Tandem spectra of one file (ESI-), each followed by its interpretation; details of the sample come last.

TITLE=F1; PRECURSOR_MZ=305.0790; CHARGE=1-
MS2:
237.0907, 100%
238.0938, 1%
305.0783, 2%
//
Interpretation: Best structure, with high confidence: 4-(2-Hydroxyethyl)-1-piperazineethanesulfonic acid, O=S(=O)(O)CCN1CCN(CCO)CC1 (C8H18N2O4S, [M-H+HCOONa]-). Class: Diazinanes. Another ion of the same compound would help confirm this. Retention 1.1 min. Collision energy 20.
Peak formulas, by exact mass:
m/z 305.0783 precursor
m/z 237.0907 C8H17N2O4S-

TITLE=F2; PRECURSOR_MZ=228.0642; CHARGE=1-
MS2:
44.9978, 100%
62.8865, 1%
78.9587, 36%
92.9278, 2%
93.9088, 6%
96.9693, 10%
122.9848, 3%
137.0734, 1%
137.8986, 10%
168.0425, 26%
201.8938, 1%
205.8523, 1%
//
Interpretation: Composition C6H15NO6P-; not identified further. Retention 1.2 min. Collision energy 20.
Peak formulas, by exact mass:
m/z 168.0425 C4H11NO4P-
m/z 96.9693 H2O4P-
m/z 78.9587 O3P-
m/z 44.9978 CHO2-

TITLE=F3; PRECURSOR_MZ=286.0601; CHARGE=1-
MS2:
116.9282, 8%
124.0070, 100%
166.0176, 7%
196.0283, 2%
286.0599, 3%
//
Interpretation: C8H16NO8S-; most likely C8H17NO8S as [M-H]-. No structure assigned. Retention 1.2 min. Collision energy 20.
Peak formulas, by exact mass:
m/z 286.0599 precursor
m/z 166.0176 C4H8NO4S-
m/z 124.0070 C2H6NO3S-

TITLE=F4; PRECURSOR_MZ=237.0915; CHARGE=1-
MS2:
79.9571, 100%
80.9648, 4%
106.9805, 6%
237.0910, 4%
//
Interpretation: Best structure, with high confidence: 4-(2-Hydroxyethyl)-1-piperazineethanesulfonic acid, O=S(=O)(O)CCN1CCN(CCO)CC1 (C8H18N2O4S, [M-H]-). Class: Diazinanes. Retention 1.1 min. Collision energy 45.
Candidates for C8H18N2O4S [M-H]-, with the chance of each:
0.94 4-(2-Hydroxyethyl)-1-piperazineethanesulfonic acid, O=S(=O)(O)CCN1CCN(CCO)CC1
0.06 none of these
Peak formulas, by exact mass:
m/z 237.0910 precursor
m/z 106.9805 C2H3O3S-
m/z 80.9648 HO3S-

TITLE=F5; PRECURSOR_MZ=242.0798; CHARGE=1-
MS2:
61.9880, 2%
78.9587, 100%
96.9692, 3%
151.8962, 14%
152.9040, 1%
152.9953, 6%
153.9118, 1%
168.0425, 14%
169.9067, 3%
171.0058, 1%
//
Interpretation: Composition C7H17NO6P-; not identified further. Class: Organic phosphoric acids and derivatives. Retention 1.2 min. Collision energy 35.
Peak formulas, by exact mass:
m/z 168.0425 C4H11NO4P-
m/z 152.9953 C3H6O5P-
m/z 78.9587 O3P-

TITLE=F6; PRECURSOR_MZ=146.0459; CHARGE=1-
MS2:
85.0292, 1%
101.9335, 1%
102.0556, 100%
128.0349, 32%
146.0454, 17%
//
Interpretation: Best structure, with high confidence: glutamic acid, NC(CCC(=O)O)C(=O)O (C5H9NO4, [M-H]-). Class: Carboxylic acids and derivatives. Retention 1.1 min. Collision energy 20.
Candidates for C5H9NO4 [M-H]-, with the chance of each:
0.96 glutamic acid, NC(CCC(=O)O)C(=O)O
0.04 none of these
Peak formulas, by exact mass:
m/z 146.0454 precursor
m/z 128.0349 C5H6NO3-
m/z 102.0556 C4H8NO2-

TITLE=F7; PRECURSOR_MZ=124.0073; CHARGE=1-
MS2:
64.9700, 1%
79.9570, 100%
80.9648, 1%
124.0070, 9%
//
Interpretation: Best structure, with high confidence: Taurine, NCCS(=O)(=O)O (C2H7NO3S, [M-H]-). Class: Organic sulfonic acids and derivatives. Retention 1.1 min. Collision energy 35.
Candidates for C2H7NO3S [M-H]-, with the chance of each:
0.94 Taurine, NCCS(=O)(=O)O
0.06 none of these

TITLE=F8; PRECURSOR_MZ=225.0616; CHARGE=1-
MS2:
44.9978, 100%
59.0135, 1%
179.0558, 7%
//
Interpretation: Composition C7H13O8-; not identified further. Retention 1.1 min. Collision energy 20.
Peak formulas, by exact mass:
m/z 179.0558 C6H11O6-
m/z 44.9978 CHO2-

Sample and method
Organism or sample type: Homo sapiens
Acquired on: Thermo Orbitrap Fusion Lumos Tribrid
Preparation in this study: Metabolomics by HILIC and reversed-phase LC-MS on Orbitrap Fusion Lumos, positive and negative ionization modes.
Method: reversed-phase negative mode
Health: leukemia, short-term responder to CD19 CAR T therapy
Material: CAR-T cells
Treatment: untreated control
Data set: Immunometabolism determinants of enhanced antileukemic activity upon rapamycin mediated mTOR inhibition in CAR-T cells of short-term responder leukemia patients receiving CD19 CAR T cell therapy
